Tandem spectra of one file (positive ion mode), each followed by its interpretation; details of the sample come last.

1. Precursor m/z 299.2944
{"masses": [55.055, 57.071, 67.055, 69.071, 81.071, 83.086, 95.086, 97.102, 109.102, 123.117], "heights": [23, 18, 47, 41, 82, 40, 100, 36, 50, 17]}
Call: Ion C19H39O2+, likely [M+H]+ of C19H38O2; structure open. (p = 0.86). Elutes at 6.2 min.
Ranked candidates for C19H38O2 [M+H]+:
  nonadec-10-ene-1,2-diol, CCCCCCCCC=CCCCCCCCC(O)CO: 7%
  10-hydroxynonadecan-2-one, CCCCCCCCCC(O)CCCCCCCC(C)=O: 5%
  none of these: 88%
Annotated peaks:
  123.117 C9H15+
  109.102 C8H13+
  97.102 C7H13+
  95.086 C7H11+
  83.086 C6H11+
  81.071 C6H9+
  69.071 C5H9+
  67.055 C5H7+
  57.071 C4H9+
  55.055 C4H7+

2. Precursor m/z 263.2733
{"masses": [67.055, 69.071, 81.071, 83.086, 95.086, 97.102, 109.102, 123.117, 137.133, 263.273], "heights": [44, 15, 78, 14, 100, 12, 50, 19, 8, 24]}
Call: Ion formula C19H35+; adduct and structure open. (p = 0.99). Elutes at 6.2 min.
Annotated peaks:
  263.273 precursor
  137.133 C10H17+
  123.117 C9H15+
  109.102 C8H13+
  97.102 C7H13+
  95.086 C7H11+
  83.086 C6H11+
  81.071 C6H9+
  69.071 C5H9+
  67.055 C5H7+

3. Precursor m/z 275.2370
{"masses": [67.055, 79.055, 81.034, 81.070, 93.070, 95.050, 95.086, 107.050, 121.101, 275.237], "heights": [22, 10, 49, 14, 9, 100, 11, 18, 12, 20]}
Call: Ion formula C19H31O+; adduct and structure open. (p = 0.99). Elutes at 6.2 min.
Annotated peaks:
  275.237 precursor
  121.101 C9H13+
  107.050 C7H7O+
  95.086 C7H11+
  95.050 C6H7O+
  93.070 C7H9+
  81.070 C6H9+
  81.034 C5H5O+
  79.055 C6H7+
  67.055 C5H7+

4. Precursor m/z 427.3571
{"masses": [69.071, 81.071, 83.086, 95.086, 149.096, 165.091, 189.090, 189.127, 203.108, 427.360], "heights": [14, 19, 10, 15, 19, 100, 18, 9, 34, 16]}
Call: Ion formula C29H47O2+; adduct and structure open. Class: Prenol lipids. (p = 0.98). Elutes at 6.2 min.
Annotated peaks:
  427.360 precursor
  203.108 C13H15O2+
  189.127 C13H17O+
  165.091 C10H13O2+
  149.096 C10H13O+
  95.086 C7H11+
  83.086 C6H11+
  81.071 C6H9+
  69.071 C5H9+

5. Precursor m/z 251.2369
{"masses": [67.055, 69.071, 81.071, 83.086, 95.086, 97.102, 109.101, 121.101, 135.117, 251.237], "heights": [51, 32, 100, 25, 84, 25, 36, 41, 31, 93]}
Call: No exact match. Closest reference: FA 18:1 ([M+H-H2O]+ 265.2526), shifted by -14.0157 (-CH2). Ion formula C17H31O+. The scaffold is a hypothesis. Elutes at 6.2 min.
Annotated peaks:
  251.237 precursor
  135.117 C10H15+
  121.101 C9H13+
  109.101 C8H13+
  97.102 C7H13+
  95.086 C7H11+
  83.086 C6H11+
  81.071 C6H9+
  69.071 C5H9+
  67.055 C5H7+

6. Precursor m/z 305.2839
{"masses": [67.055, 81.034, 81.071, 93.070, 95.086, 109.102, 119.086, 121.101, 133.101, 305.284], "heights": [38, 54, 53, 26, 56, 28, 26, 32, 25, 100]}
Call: Ion formula C21H37O+; adduct and structure open. (p = 1.00). Elutes at 6.3 min.
Annotated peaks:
  305.284 precursor
  133.101 C10H13+
  121.101 C9H13+
  119.086 C9H11+
  109.102 C8H13+
  95.086 C7H11+
  93.070 C7H9+
  81.071 C6H9+
  81.034 C5H5O+
  67.055 C5H7+

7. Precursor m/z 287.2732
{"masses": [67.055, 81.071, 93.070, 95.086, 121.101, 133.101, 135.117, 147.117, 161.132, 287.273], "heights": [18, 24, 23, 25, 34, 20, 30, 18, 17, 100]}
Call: Ion formula C21H35+; adduct and structure open. (p = 0.99). Elutes at 6.3 min.
Annotated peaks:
  287.273 precursor
  161.132 C12H17+
  147.117 C11H15+
  135.117 C10H15+
  133.101 C10H13+
  121.101 C9H13+
  95.086 C7H11+
  93.070 C7H9+
  81.071 C6H9+
  67.055 C5H7+

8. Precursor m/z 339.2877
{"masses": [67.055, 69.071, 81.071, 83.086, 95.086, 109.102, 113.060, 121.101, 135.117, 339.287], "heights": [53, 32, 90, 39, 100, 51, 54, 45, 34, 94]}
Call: No confident match or formula. Elutes at 6.3 min.

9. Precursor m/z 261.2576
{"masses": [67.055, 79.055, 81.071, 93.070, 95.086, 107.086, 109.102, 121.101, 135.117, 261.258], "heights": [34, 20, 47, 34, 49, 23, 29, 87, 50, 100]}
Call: Ion formula C19H33+; adduct and structure open. (p = 1.00). Elutes at 6.3 min.
Annotated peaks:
  261.258 precursor
  135.117 C10H15+
  121.101 C9H13+
  109.102 C8H13+
  107.086 C8H11+
  95.086 C7H11+
  93.070 C7H9+
  81.071 C6H9+
  79.055 C6H7+
  67.055 C5H7+

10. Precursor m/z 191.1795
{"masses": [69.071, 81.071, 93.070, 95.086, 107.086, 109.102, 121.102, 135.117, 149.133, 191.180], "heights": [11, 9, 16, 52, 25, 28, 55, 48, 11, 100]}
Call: Ion formula C14H23+; adduct and structure open. (p = 1.00). Elutes at 6.4 min.
Annotated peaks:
  191.180 precursor
  149.133 C11H17+
  135.117 C10H15+
  121.102 C9H13+
  109.102 C8H13+
  107.086 C8H11+
  95.086 C7H11+
  93.070 C7H9+
  81.071 C6H9+
  69.071 C5H9+

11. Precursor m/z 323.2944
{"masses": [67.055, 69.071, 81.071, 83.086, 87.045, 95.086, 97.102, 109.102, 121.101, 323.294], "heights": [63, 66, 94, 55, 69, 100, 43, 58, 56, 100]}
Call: Ion formula C21H39O2+; adduct and structure open. (p = 1.00). Elutes at 6.4 min.
Annotated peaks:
  323.294 precursor
  121.101 C9H13+
  109.102 C8H13+
  97.102 C7H13+
  95.086 C7H11+
  87.045 C4H7O2+
  83.086 C6H11+
  81.071 C6H9+
  69.071 C5H9+
  67.055 C5H7+

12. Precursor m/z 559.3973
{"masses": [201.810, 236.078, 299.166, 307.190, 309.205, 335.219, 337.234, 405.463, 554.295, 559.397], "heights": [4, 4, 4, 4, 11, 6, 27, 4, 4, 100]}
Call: No confident match or formula. Elutes at 6.4 min.

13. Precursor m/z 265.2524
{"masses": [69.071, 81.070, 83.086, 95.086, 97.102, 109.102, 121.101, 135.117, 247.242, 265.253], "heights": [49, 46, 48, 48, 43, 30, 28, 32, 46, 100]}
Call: Ion formula C18H33O+; adduct and structure open. (p = 1.00). Elutes at 6.4 min.
Annotated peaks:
  265.253 precursor
  247.242 C18H31+
  135.117 C10H15+
  121.101 C9H13+
  109.102 C8H13+
  97.102 C7H13+
  95.086 C7H11+
  83.086 C6H11+
  81.070 C6H9+
  69.071 C5H9+

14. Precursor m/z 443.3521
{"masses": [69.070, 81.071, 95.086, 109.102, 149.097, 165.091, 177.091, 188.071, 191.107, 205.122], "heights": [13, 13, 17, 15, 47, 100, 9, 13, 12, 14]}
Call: Ion formula C29H47O3+; adduct and structure open. (p = 1.00). Elutes at 6.5 min.
Annotated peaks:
  205.122 C13H17O2+
  191.107 C12H15O2+
  177.091 C11H13O2+
  165.091 C10H13O2+
  149.097 C10H13O+
  109.102 C8H13+
  95.086 C7H11+
  81.071 C6H9+
  69.070 C5H9+

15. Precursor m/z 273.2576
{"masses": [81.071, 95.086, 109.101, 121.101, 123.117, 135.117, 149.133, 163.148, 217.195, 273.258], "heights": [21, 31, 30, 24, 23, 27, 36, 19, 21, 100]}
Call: Ion formula C20H33+; adduct and structure open. (p = 1.00). Elutes at 6.6 min.
Annotated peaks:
  273.258 precursor
  217.195 C16H25+
  163.148 C12H19+
  149.133 C11H17+
  135.117 C10H15+
  123.117 C9H15+
  121.101 C9H13+
  109.101 C8H13+
  95.086 C7H11+
  81.071 C6H9+

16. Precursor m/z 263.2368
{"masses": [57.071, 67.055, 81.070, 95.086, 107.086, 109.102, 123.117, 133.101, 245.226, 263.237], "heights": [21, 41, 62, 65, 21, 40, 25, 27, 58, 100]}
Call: Ion formula C18H31O+; adduct and structure open. (p = 1.00). Elutes at 6.7 min.
Annotated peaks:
  263.237 precursor
  245.226 C18H29+
  133.101 C10H13+
  123.117 C9H15+
  109.102 C8H13+
  107.086 C8H11+
  95.086 C7H11+
  81.070 C6H9+
  67.055 C5H7+
  57.071 C4H9+

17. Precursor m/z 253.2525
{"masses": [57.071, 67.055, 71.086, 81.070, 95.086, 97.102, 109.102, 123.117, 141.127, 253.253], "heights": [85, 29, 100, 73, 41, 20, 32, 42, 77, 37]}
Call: Ion formula C17H33O+; adduct and structure open. (p = 1.00). Elutes at 6.7 min.
Annotated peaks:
  253.253 precursor
  141.127 C9H17O+
  123.117 C9H15+
  109.102 C8H13+
  97.102 C7H13+
  95.086 C7H11+
  81.070 C6H9+
  71.086 C5H11+
  67.055 C5H7+
  57.071 C4H9+

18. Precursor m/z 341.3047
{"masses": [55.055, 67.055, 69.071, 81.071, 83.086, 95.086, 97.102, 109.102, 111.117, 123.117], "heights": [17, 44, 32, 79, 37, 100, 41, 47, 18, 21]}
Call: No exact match. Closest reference: FA 22:1 ([M+H]+ 339.3258), shifted by +1.9793 (+O -CH2). Likely C21H40O3, observed as [M+H]+. The scaffold is a hypothesis. Elutes at 6.7 min.
Annotated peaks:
  123.117 C9H15+
  111.117 C8H15+
  109.102 C8H13+
  97.102 C7H13+
  95.086 C7H11+
  83.086 C6H11+
  81.071 C6H9+
  69.071 C5H9+
  67.055 C5H7+
  55.055 C4H7+

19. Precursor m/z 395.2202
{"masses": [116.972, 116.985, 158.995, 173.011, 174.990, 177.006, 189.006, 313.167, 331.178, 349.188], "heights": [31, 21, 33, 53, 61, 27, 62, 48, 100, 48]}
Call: Unassigned. Elutes at 6.7 min.

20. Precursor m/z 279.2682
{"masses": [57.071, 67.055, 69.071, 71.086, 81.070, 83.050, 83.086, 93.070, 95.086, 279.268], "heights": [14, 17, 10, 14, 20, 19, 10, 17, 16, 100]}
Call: Ion formula C19H35O+; adduct and structure open. (p = 0.99). Elutes at 6.8 min.
Ranked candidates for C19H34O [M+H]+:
  nonadec-1-yn-4-one, C#CCC(=O)CCCCCCCCCCCCCCC: 7%
  C#CC(O)C=CCCCCCCCCCCCCCC (in silico): 5%
  none of these: 88%
Annotated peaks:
  279.268 precursor
  95.086 C7H11+
  93.070 C7H9+
  83.086 C6H11+
  83.050 C5H7O+
  81.070 C6H9+
  71.086 C5H11+
  69.071 C5H9+
  67.055 C5H7+
  57.071 C4H9+

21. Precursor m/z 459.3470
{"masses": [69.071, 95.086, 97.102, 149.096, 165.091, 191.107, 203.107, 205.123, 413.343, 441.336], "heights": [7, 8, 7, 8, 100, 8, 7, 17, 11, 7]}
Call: Ion formula C29H47O4+; adduct and structure open. Class: Prenol lipids. (p = 1.00). Elutes at 6.8 min.
Annotated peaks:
  441.336 C29H45O3+
  413.343 C28H45O2+
  205.123 C13H17O2+
  203.107 C13H15O2+
  191.107 C12H15O2+
  165.091 C10H13O2+
  149.096 C10H13O+
  97.102 C7H13+
  95.086 C7H11+
  69.071 C5H9+

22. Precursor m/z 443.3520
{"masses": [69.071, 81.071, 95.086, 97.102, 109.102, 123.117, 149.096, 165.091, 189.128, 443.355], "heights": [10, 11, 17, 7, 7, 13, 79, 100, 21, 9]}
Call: Ion formula C29H47O3+; adduct and structure open. (p = 0.99). Elutes at 6.8 min.
Annotated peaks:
  443.355 precursor
  189.128 C13H17O+
  165.091 C10H13O2+
  149.096 C10H13O+
  123.117 C9H15+
  109.102 C8H13+
  97.102 C7H13+
  95.086 C7H11+
  81.071 C6H9+
  69.071 C5H9+

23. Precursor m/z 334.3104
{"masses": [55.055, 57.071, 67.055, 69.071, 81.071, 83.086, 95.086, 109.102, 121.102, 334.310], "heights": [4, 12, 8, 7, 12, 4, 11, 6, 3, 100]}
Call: Ion formula C22H40NO+; adduct and structure open. (p = 1.00). Elutes at 6.8 min.
Annotated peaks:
  334.310 precursor
  121.102 C9H13+
  109.102 C8H13+
  95.086 C7H11+
  83.086 C6H11+
  81.071 C6H9+
  69.071 C5H9+
  67.055 C5H7+
  57.071 C4H9+
  55.055 C4H7+

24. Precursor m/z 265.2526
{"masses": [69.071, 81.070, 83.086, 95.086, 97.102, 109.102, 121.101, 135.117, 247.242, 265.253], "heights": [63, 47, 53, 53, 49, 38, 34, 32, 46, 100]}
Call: Lipid FA 18:1 (C18H34O2, [M+H-H2O]+), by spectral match. Elutes at 6.9 min.
Annotated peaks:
  265.253 precursor
  247.242 C18H31+
  135.117 C10H15+
  121.101 C9H13+
  109.102 C8H13+
  97.102 C7H13+
  95.086 C7H11+
  83.086 C6H11+
  81.070 C6H9+
  69.071 C5H9+

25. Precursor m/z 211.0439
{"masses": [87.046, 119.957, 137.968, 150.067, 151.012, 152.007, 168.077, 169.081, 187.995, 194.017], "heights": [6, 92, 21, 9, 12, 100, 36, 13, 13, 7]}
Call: Unknown. Elutes at 7.0 min.

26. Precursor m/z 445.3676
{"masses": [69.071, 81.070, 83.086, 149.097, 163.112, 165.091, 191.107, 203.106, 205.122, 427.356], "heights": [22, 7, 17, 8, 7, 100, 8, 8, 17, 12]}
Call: Ion formula C29H49O3+; adduct and structure open. (p = 1.00). Elutes at 7.1 min.
Annotated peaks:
  205.122 C13H17O2+
  203.106 C13H15O2+
  191.107 C12H15O2+
  165.091 C10H13O2+
  163.112 C11H15O+
  149.097 C10H13O+
  83.086 C6H11+
  81.070 C6H9+
  69.071 C5H9+

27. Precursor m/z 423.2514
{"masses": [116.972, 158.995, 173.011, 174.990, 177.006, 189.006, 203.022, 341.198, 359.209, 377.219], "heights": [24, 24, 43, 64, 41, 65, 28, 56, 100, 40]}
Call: No confident match or formula. Elutes at 7.1 min.

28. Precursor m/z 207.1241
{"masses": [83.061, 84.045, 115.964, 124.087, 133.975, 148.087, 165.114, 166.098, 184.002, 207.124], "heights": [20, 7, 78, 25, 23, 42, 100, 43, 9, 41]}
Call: Ion formula C10H15N4O+; adduct and structure open. (p = 0.95). Elutes at 7.4 min.
Annotated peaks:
  207.124 precursor
  166.098 C8H12N3O+
  165.114 C8H13N4+
  148.087 C8H10N3+
  124.087 C6H10N3+
  84.045 C4H6NO+
  83.061 C4H7N2+

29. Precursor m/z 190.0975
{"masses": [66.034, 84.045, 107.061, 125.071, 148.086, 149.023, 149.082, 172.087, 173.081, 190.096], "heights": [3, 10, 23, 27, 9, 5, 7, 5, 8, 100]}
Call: Ion formula C10H12N3O+; adduct and structure open. (p = 0.99). Elutes at 7.4 min.
Annotated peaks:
  190.096 precursor
  172.087 C10H10N3+
  148.086 C8H10N3+
  125.071 C6H9N2O+
  107.061 C6H7N2+
  84.045 C4H6NO+
  66.034 C4H4N+

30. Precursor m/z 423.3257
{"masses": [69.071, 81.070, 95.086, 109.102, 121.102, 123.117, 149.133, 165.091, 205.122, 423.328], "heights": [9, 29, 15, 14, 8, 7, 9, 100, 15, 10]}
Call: Ion formula C29H43O2+; adduct and structure open. Class: Prenol lipids. (p = 1.00). Elutes at 7.5 min.
Ranked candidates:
  Vatiquinone, CC(C)=CCCC(C)=CCCC(C)=CCCC(C)(O)CCC1=C(C)C(=O)C(C)=C(C)C1=O as [M+H-H2O]+: 30%
  CC(C)=CCCC(C)=CC=CC(C)=CCCC1(C)CCc2c(C)c(O)c(C)c(C)c2O1 as [M+H]+: 10%
  none of these: 60%
Annotated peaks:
  423.328 precursor
  205.122 C13H17O2+
  165.091 C10H13O2+
  149.133 C11H17+
  123.117 C9H15+
  121.102 C9H13+
  109.102 C8H13+
  95.086 C7H11+
  81.070 C6H9+
  69.071 C5H9+

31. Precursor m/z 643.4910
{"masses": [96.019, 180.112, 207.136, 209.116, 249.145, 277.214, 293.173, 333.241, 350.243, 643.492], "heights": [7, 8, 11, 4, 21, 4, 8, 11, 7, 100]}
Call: Not annotated. Elutes at 7.6 min.

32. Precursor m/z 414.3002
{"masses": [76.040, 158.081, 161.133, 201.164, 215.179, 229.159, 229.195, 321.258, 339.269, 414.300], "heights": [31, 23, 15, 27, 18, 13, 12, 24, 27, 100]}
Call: Ion formula C26H40NO3+; adduct and structure open. (p = 1.00). Elutes at 7.7 min.
Annotated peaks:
  414.300 precursor
  339.269 C24H35O+
  321.258 C24H33+
  229.195 C17H25+
  229.159 C16H21O+
  215.179 C16H23+
  201.164 C15H21+
  161.133 C12H17+
  158.081 C7H12NO3+
  76.040 C2H6NO2+

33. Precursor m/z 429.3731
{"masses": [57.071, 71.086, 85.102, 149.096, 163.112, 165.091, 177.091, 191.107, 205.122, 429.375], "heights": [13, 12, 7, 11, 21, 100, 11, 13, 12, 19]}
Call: Ion formula C29H49O2+; adduct and structure open. (p = 0.99). Elutes at 7.8 min.
Annotated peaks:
  429.375 precursor
  205.122 C13H17O2+
  191.107 C12H15O2+
  177.091 C11H13O2+
  165.091 C10H13O2+
  163.112 C11H15O+
  149.096 C10H13O+
  85.102 C6H13+
  71.086 C5H11+
  57.071 C4H9+

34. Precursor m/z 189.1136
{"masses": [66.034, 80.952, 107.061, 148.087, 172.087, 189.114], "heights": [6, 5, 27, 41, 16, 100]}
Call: Ion formula C10H13N4+; adduct and structure open. (p = 0.98). Elutes at 8.0 min.
Annotated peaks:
  189.114 precursor
  172.087 C10H10N3+
  148.087 C8H10N3+
  107.061 C6H7N2+
  66.034 C4H4N+

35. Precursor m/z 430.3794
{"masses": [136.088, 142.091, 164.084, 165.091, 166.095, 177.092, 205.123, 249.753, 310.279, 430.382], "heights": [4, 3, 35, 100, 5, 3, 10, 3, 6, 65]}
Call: No annotation. Elutes at 8.0 min.

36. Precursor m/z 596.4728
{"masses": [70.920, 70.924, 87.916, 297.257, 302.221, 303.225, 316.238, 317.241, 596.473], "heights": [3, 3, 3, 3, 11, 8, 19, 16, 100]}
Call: No annotation. Elutes at 8.2 min.

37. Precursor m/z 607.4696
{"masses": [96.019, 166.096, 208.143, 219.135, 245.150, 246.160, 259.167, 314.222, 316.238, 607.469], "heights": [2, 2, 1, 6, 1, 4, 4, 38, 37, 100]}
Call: Not annotated. Elutes at 8.3 min.

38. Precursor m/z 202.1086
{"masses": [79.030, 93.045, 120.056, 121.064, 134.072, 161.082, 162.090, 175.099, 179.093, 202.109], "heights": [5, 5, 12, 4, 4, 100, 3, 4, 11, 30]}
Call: Ion formula C10H12N5+; adduct and structure open. (p = 0.99). Elutes at 8.4 min.
Annotated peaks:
  202.109 precursor
  175.099 C9H11N4+
  161.082 C8H9N4+
  120.056 C6H6N3+
  93.045 C5H5N2+
  79.030 C4H3N2+

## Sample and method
Organism: Homo sapiens
MS platform: Q Exactive
Study design: Pilot study of an anti-inflammatory diet in patients with active rheumatoid arthritis. Plasma and fecal samples were collected from each patient at three time points (T1, T2, T3) during the diet. Food items and blanks were also run.
Treatment: anti-inflammatory diet
Time: visit T2
Method: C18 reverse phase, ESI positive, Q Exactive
Extract: methanol-water (1:1)
Material: feces
Clinical group: rheumatoid arthritis
Title: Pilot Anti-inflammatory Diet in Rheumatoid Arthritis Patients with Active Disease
